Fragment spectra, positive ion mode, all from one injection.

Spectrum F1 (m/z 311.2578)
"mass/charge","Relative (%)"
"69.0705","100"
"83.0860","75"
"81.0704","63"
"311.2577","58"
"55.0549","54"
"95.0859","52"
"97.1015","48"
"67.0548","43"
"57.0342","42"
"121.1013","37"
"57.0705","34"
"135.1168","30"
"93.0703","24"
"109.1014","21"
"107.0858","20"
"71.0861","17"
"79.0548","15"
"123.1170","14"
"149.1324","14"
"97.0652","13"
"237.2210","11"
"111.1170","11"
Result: Composition C19H35O3+; not identified further. Estimated probability 1.00. Observed at 5.3 min.
Assigned peaks: 311.2577: C19H35O3+ (precursor); 237.2210: C16H29O+ (C3H6O2 lost); 149.1324: C11H17+ (C8H18O3 lost); 135.1168: C10H15+ (C9H20O3 lost); 123.1170: C9H15+ (C10H20O3 lost); 121.1013: C9H13+ (C10H22O3 lost); 111.1170: C8H15+; 109.1014: C8H13+; 107.0858: C8H11+; 97.1015: C7H13+; 97.0652: C6H9O+; 95.0859: C7H11+; 93.0703: C7H9+; 83.0860: C6H11+; 81.0704: C6H9+; 79.0548: C6H7+; 71.0861: C5H11+; 69.0705: C5H9+; 67.0548: C5H7+; 57.0705: C4H9+; 57.0342: C3H5O+; 55.0549: C4H7+

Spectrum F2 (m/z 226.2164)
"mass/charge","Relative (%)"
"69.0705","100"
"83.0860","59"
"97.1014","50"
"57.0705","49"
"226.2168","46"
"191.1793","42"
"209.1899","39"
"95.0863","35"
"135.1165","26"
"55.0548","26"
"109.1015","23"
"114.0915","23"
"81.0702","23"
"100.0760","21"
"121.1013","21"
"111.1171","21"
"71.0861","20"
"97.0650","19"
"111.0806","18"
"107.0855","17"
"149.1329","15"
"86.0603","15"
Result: Composition C14H28NO+; not identified further. Class: Fatty Acyls. Estimated probability 1.00. Observed at 5.4 min.
Assigned peaks: 226.2168: C14H28NO+ (precursor); 209.1899: C14H25O+ (NH3 lost); 191.1793: C14H23+ (H2O + NH3 lost); 149.1329: C11H17+ (C3H11NO lost); 121.1013: C9H13+ (C5H15NO lost); 114.0915: C6H12NO+ (C8H16 lost); 111.1171: C8H15+ (C6H13NO lost); 111.0806: C7H11O+ (C7H17N lost); 109.1015: C8H13+ (C6H15NO lost); 107.0855: C8H11+ (C6H17NO lost); 100.0760: C5H10NO+ (C9H18 lost); 97.1014: C7H13+ (C7H15NO lost); 97.0650: C6H9O+ (C8H19N lost); 95.0863: C7H11+ (C7H17NO lost); 86.0603: C4H8NO+ (C10H20 lost); 83.0860: C6H11+ (C8H17NO lost); 81.0702: C6H9+ (C8H19NO lost); 71.0861: C5H11+ (C9H17NO lost); 69.0705: C5H9+ (C9H19NO lost); 57.0705: C4H9+ (C10H19NO lost); 55.0548: C4H7+ (C10H21NO lost)

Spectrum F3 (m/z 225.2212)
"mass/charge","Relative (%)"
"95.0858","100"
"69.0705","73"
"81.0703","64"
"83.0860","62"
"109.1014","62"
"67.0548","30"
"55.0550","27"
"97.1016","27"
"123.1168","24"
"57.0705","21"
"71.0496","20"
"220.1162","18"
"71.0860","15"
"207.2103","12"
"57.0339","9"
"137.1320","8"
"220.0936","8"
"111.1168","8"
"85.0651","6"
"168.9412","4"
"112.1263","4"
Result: Composition C15H29O+; not identified further. Estimated probability 1.00. Observed at 5.5 min.
Assigned peaks: 207.2103: C15H27+ (H2O lost); 137.1320: C10H17+ (C5H12O lost); 123.1168: C9H15+ (C6H14O lost); 111.1168: C8H15+ (C7H14O lost); 109.1014: C8H13+ (C7H16O lost); 97.1016: C7H13+ (C8H16O lost); 95.0858: C7H11+ (C8H18O lost); 85.0651: C5H9O+ (C10H20 lost); 83.0860: C6H11+ (C9H18O lost); 81.0703: C6H9+ (C9H20O lost); 71.0860: C5H11+ (C10H18O lost); 71.0496: C4H7O+ (C11H22 lost); 69.0705: C5H9+ (C10H20O lost); 67.0548: C5H7+ (C10H22O lost); 57.0705: C4H9+ (C11H20O lost); 57.0339: C3H5O+ (C12H24 lost); 55.0550: C4H7+ (C11H22O lost)

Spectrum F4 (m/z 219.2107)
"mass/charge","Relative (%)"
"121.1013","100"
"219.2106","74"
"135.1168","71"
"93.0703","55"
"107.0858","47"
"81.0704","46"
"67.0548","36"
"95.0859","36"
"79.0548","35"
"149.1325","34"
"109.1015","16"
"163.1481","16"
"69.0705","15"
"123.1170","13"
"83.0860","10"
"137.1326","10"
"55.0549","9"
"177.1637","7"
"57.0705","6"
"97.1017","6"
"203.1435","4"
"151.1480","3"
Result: Composition C16H27+; not identified further. Estimated probability 1.00. Observed at 5.4 min.
Assigned peaks: 219.2106: C16H27+ (precursor); 177.1637: C13H21+ (C3H6 lost); 163.1481: C12H19+ (C4H8 lost); 149.1325: C11H17+ (C5H10 lost); 137.1326: C10H17+ (C6H10 lost); 135.1168: C10H15+ (C6H12 lost); 123.1170: C9H15+ (C7H12 lost); 121.1013: C9H13+ (C7H14 lost); 109.1015: C8H13+ (C8H14 lost); 107.0858: C8H11+ (C8H16 lost); 97.1017: C7H13+ (C9H14 lost); 95.0859: C7H11+ (C9H16 lost); 93.0703: C7H9+ (C9H18 lost); 83.0860: C6H11+ (C10H16 lost); 81.0704: C6H9+ (C10H18 lost); 79.0548: C6H7+ (C10H20 lost); 69.0705: C5H9+ (C11H18 lost); 67.0548: C5H7+ (C11H20 lost); 57.0705: C4H9+ (C12H18 lost); 55.0549: C4H7+ (C12H20 lost)

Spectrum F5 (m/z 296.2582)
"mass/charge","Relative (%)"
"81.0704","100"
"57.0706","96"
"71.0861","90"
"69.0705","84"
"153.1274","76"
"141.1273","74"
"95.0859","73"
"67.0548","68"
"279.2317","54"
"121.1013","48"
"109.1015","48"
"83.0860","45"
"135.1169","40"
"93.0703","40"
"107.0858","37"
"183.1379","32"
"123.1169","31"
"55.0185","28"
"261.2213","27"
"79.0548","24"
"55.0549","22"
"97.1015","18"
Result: Composition C18H34NO2+; not identified further. Estimated probability 1.00. Observed at 5.4 min.
Assigned peaks: 279.2317: C18H31O2+ (NH3 lost); 261.2213: C18H29O+ (H2O + NH3 lost); 183.1379: C11H19O2+ (C7H15N lost); 153.1274: C10H17O+ (C8H17NO lost); 141.1273: C9H17O+ (C9H17NO lost); 135.1169: C10H15+ (C8H19NO2 lost); 123.1169: C9H15+ (C9H19NO2 lost); 121.1013: C9H13+ (C9H21NO2 lost); 109.1015: C8H13+ (C10H21NO2 lost); 107.0858: C8H11+ (C10H23NO2 lost); 97.1015: C7H13+ (C11H21NO2 lost); 95.0859: C7H11+; 93.0703: C7H9+; 83.0860: C6H11+; 81.0704: C6H9+; 79.0548: C6H7+; 71.0861: C5H11+; 69.0705: C5H9+; 67.0548: C5H7+; 57.0706: C4H9+; 55.0549: C4H7+; 55.0185: C3H3O+

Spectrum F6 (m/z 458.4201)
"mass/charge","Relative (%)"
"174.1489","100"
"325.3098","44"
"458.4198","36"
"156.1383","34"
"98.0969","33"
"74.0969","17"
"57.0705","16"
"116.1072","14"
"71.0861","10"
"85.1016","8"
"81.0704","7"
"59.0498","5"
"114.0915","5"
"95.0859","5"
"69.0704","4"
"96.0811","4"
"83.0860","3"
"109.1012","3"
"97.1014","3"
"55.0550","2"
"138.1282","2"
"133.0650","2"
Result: Composition C27H56NO4+; not identified further. Estimated probability 0.98. Observed at 5.5 min.
Assigned peaks: 458.4198: C27H56NO4+ (precursor); 174.1489: C9H20NO2+; 156.1383: C9H18NO+; 116.1072: C6H14NO+; 114.0915: C6H12NO+; 98.0969: C6H12N+; 95.0859: C7H11+; 85.1016: C6H13+; 81.0704: C6H9+; 74.0969: C4H12N+; 71.0861: C5H11+; 69.0704: C5H9+; 59.0498: C3H7O+; 57.0705: C4H9+

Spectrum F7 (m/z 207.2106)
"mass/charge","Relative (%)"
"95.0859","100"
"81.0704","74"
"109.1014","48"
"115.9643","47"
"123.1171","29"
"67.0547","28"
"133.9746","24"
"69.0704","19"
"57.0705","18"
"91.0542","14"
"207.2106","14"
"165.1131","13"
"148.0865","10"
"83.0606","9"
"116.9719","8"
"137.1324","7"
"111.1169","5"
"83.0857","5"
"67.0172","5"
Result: Composition C15H27+; not identified further. Estimated probability 1.00. Observed at 5.5 min.
Assigned peaks: 207.2106: C15H27+ (precursor); 137.1324: C10H17+ (C5H10 lost); 123.1171: C9H15+ (C6H12 lost); 111.1169: C8H15+ (C7H12 lost); 109.1014: C8H13+ (C7H14 lost); 95.0859: C7H11+ (C8H16 lost); 83.0857: C6H11+ (C9H16 lost); 81.0704: C6H9+ (C9H18 lost); 69.0704: C5H9+ (C10H18 lost); 67.0547: C5H7+ (C10H20 lost); 57.0705: C4H9+ (C11H18 lost)

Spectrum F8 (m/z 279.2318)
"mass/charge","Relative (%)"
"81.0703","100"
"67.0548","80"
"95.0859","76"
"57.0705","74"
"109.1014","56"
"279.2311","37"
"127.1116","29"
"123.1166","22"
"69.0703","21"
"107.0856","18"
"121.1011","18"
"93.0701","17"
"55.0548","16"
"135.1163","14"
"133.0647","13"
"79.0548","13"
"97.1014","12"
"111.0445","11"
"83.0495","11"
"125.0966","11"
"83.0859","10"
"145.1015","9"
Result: Composition C18H31O2+; not identified further. Class: Fatty Acyls. Estimated probability 1.00. Possibly an in-source product of F5. Observed at 5.4 min.
Assigned peaks: 279.2311: C18H31O2+ (precursor); 145.1015: C11H13+ (C7H18O2 lost); 135.1163: C10H15+ (C8H16O2 lost); 133.0647: C9H9O+ (C9H22O lost); 127.1116: C8H15O+ (C10H16O lost); 125.0966: C8H13O+ (C10H18O lost); 123.1166: C9H15+ (C9H16O2 lost); 121.1011: C9H13+ (C9H18O2 lost); 111.0445: C6H7O2+ (C12H24 lost); 109.1014: C8H13+ (C10H18O2 lost); 107.0856: C8H11+ (C10H20O2 lost); 97.1014: C7H13+ (C11H18O2 lost); 95.0859: C7H11+ (C11H20O2 lost); 93.0701: C7H9+ (C11H22O2 lost); 83.0859: C6H11+ (C12H20O2 lost); 83.0495: C5H7O+ (C13H24O lost); 81.0703: C6H9+ (C12H22O2 lost); 79.0548: C6H7+; 69.0703: C5H9+; 67.0548: C5H7+; 57.0705: C4H9+; 55.0548: C4H7+

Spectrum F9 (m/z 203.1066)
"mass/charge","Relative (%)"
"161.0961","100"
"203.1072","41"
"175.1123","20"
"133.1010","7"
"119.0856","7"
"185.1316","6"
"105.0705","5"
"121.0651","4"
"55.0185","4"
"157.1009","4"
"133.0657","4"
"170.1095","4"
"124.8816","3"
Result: Composition C13H15O2+; not identified further. Estimated probability 1.00. Observed at 5.5 min.
Assigned peaks: 203.1072: C13H15O2+ (precursor); 175.1123: C12H15O+ (CO lost); 161.0961: C11H13O+ (C2H2O lost); 157.1009: C12H13+ (CH2O2 lost); 133.1010: C10H13+ (C3H2O2 lost); 121.0651: C8H9O+ (C5H6O lost); 119.0856: C9H11+ (C4H4O2 lost); 105.0705: C8H9+ (C5H6O2 lost); 55.0185: C3H3O+ (C10H12O lost)

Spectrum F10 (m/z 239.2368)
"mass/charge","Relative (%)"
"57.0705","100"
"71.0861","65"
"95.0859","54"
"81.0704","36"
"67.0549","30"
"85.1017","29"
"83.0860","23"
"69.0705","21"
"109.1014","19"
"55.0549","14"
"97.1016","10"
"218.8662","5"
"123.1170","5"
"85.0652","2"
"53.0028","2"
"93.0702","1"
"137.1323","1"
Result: Composition C16H31O+; not identified further. Estimated probability 1.00. Observed at 5.5 min.
Assigned peaks: 123.1170: C9H15+ (C7H16O lost); 109.1014: C8H13+ (C8H18O lost); 97.1016: C7H13+ (C9H18O lost); 95.0859: C7H11+ (C9H20O lost); 85.1017: C6H13+ (C10H18O lost); 83.0860: C6H11+ (C10H20O lost); 81.0704: C6H9+ (C10H22O lost); 71.0861: C5H11+ (C11H20O lost); 69.0705: C5H9+ (C11H22O lost); 67.0549: C5H7+ (C11H24O lost); 57.0705: C4H9+ (C12H22O lost); 55.0549: C4H7+ (C12H24O lost)

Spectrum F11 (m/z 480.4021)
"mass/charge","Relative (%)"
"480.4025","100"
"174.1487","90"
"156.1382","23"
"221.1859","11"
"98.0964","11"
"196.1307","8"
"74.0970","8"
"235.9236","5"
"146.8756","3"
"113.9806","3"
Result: Composition C27H55NNaO4+; not identified further. Another ion of the same compound would help confirm this. Estimated probability 0.96. Observed at 5.5 min.
Assigned peaks: 480.4025: C27H55NNaO4+ (precursor); 196.1307: C9H19NNaO2+; 174.1487: C9H20NO2+; 156.1382: C9H18NO+; 98.0964: C6H12N+; 74.0970: C4H12N+

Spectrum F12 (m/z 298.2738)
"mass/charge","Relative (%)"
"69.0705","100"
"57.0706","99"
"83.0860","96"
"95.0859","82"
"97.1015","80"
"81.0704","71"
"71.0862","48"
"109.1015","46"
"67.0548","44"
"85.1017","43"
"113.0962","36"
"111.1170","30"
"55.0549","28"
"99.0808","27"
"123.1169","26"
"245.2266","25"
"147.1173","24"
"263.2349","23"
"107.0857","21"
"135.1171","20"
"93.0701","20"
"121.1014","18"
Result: Composition C18H36NO2+; not identified further. Estimated probability 1.00. Observed at 5.5 min.
Assigned peaks: 245.2266: C18H29+ (2 H2O + NH3 lost); 147.1173: C11H15+ (C7H21NO2 lost); 135.1171: C10H15+ (C8H21NO2 lost); 123.1169: C9H15+ (C9H21NO2 lost); 121.1014: C9H13+ (C9H23NO2 lost); 113.0962: C7H13O+ (C11H23NO lost); 111.1170: C8H15+ (C10H21NO2 lost); 109.1015: C8H13+ (C10H23NO2 lost); 107.0857: C8H11+ (C10H25NO2 lost); 99.0808: C6H11O+ (C12H25NO lost); 97.1015: C7H13+; 95.0859: C7H11+; 93.0701: C7H9+; 85.1017: C6H13+; 83.0860: C6H11+; 81.0704: C6H9+; 71.0862: C5H11+; 69.0705: C5H9+; 67.0548: C5H7+; 57.0706: C4H9+; 55.0549: C4H7+

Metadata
Species: Synechococcus elongatus
Instrument: Q Exactive HF
Extract: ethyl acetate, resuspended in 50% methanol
Genotype: cutA knockout
Treatment: no protein control
Material: cell extract
Data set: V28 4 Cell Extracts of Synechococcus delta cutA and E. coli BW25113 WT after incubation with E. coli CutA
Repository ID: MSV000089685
